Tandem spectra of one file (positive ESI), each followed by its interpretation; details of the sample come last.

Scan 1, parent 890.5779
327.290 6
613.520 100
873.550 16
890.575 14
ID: Likely formula C46H81O13P ([M+NH4]+, ion C46H85NO13P+). Likely class: Glycerophospholipids. Elutes at 5.5 min.
Peaks:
  327.290 C20H39O3+
  613.520 C40H69O4+
  873.550 C46H82O13P+ loss of NH3
  890.575 C46H85NO13P+ precursor

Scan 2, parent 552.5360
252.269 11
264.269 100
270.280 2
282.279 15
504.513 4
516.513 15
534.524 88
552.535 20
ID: Fragments are those of a ceramide. Mass fits Cer 18:1;O2/17:0, C35H69NO3, as [M+H]+. Double-bond positions are not determined. Elutes at 7.1 min.
Peaks:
  252.269 C17H34N+
  264.269 C18H34N+
  282.279 C18H36NO+
  504.513 C34H66NO+ loss of CH4O2
  516.513 C35H66NO+ loss of 2 H2O
  534.524 C35H68NO2+ loss of H2O
  552.535 C35H70NO3+ precursor

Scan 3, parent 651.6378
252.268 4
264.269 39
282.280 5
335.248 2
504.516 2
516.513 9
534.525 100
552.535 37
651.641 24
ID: [M+NH4]+ of Cer 41:2;O2, C41H79NO3. Elutes at 7.2 min.
Peaks:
  264.269 C18H34N+
  282.280 C18H36NO+
  534.525 C35H68NO2+
  552.535 C35H70NO3+ loss of C6H13N
  651.641 C41H83N2O3+ precursor

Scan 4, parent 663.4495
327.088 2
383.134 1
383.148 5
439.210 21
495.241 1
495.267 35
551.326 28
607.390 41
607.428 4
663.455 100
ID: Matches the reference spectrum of Tris(2,4-di-tert-butylphenyl)phosphate. Formula C42H63O4P, ion [M+H]+, structure c1(OP(=O)(Oc2ccc(C(C)(C)C)cc2C(C)(C)C)Oc2ccc(C(C)(C)C)cc2C(C)(C)C)ccc(C(C)(C)C)cc1C(C)(C)C. Belongs to Organic acids and derivatives / Organic phosphoric acids and derivatives. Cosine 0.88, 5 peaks. Elutes at 7.5 min.
Peaks:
  495.267 C30H40O4P+
  551.326 C34H48O4P+
  607.390 C38H56O4P+ loss of C4H8
  663.455 C42H64O4P+ precursor

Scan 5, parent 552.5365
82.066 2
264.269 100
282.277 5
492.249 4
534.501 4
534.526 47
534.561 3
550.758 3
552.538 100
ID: Head-group and chain ions give ceramide: Cer 18:1;O2/17:0, C35H69NO3, [M+H]+. Double-bond positions are not determined. Elutes at 7.7 min.
Peaks:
  264.269 C18H34N+
  534.526 C35H68NO2+ loss of H2O
  552.538 C35H70NO3+ precursor

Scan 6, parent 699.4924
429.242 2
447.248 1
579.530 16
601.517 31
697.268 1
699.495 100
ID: Likely formula C37H73O8P ([M+Na]+, ion C37H73NaO8P+). Elutes at 7.9 min.
Peaks:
  447.248 C20H41NaO7P+
  579.530 C35H72NaO4+
  601.517 C37H70NaO4+ loss of H3PO4
  699.495 C37H73NaO8P+ precursor

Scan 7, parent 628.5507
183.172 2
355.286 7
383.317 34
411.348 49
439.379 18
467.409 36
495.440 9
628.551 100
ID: Lipid: TG 34:0 (C37H70O6, [M+NH4]+). Only the total of carbons and double bonds is known. Elutes at 8.3 min.
Peaks:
  355.286 C21H39O4+
  383.317 C23H43O4+
  411.348 C25H47O4+
  439.379 C27H51O4+
  467.409 C29H55O4+
  495.440 C31H59O4+
  628.551 C37H74NO6+ precursor

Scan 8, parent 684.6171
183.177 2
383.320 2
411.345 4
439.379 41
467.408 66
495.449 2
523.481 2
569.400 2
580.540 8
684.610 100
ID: Level 3: TG 38:0 | C41H78O6 | [M+NH4]+. Sum composition; the individual chains are not resolved. Elutes at 9.0 min.
Peaks:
  411.345 C25H47O4+
  439.379 C27H51O4+
  467.408 C29H55O4+
  684.610 C41H82NO6+ precursor

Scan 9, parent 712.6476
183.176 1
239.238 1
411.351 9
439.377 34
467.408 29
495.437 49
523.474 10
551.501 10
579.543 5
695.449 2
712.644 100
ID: Level 3: TG 40:0 | C43H82O6 | [M+NH4]+. Sum composition; the individual chains are not resolved. Elutes at 9.5 min.
Peaks:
  439.377 C27H51O4+
  467.408 C29H55O4+
  523.474 C33H63O4+
  551.501 C35H67O4+
  712.644 C43H86NO6+ precursor

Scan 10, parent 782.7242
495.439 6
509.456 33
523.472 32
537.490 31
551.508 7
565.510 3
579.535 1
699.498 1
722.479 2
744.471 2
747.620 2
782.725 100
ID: Lipid: TG 45:0 (C48H92O6, [M+NH4]+). Only the total of carbons and double bonds is known. Elutes at 10.2 min.
Peaks:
  495.439 C31H59O4+
  509.456 C32H61O4+
  523.472 C33H63O4+
  537.490 C34H65O4+
  782.725 C48H96NO6+ precursor

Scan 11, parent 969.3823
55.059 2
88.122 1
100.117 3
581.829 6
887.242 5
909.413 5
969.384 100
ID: No confident match or formula. Elutes at 10.2 min.

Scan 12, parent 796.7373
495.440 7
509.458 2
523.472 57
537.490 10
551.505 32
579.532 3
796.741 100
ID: Lipid: TG 46:0 (C49H94O6, [M+NH4]+). Sum composition; the individual chains are not resolved. Elutes at 10.3 min.
Peaks:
  495.440 C31H59O4+
  509.458 C32H61O4+
  523.472 C33H63O4+
  537.490 C34H65O4+
  551.505 C35H67O4+
  579.532 C37H71O4+
  796.741 C49H98NO6+ precursor

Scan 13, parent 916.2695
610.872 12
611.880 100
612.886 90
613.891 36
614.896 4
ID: No confident match or formula. Elutes at 10.4 min.

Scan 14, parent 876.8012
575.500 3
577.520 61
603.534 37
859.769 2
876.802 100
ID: [M+NH4]+ of TG 52:2, C55H102O6 (rule-based lipid annotation). Sum composition; the individual chains are not resolved. Elutes at 10.6 min.
Peaks:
  575.500 C37H67O4+
  577.520 C37H69O4+
  603.534 C39H71O4+
  876.802 C55H106NO6+ precursor

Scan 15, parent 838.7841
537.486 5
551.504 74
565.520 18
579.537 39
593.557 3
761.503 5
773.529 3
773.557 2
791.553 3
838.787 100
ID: Lipid: TG 49:0 (C52H100O6, [M+NH4]+). Sum composition; the individual chains are not resolved. Elutes at 10.6 min.
Peaks:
  537.486 C34H65O4+
  551.504 C35H67O4+
  565.520 C36H69O4+
  579.537 C37H71O4+
  838.787 C52H104NO6+ precursor

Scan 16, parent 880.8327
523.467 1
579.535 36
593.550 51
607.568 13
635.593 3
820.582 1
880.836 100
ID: triacylglycerol; TG 52:0; C55H106O6; [M+NH4]+. Elutes at 11.0 min.
Peaks:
  579.535 C37H71O4+
  593.550 C38H73O4+
  607.568 C39H75O4+
  880.836 C55H110NO6+ precursor

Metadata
Study design: Study of how chronic exercise training and an acute exercise session affect metabolic risk factors and adipose tissue in overweight adults. Adipose tissue was sampled before and one hour after a 1 h exercise session. Pooled plasma, lipid standards and experiment pools serve as controls.
Method: QTOF positive mode
Material: lipid standards
Run type: standard
Study: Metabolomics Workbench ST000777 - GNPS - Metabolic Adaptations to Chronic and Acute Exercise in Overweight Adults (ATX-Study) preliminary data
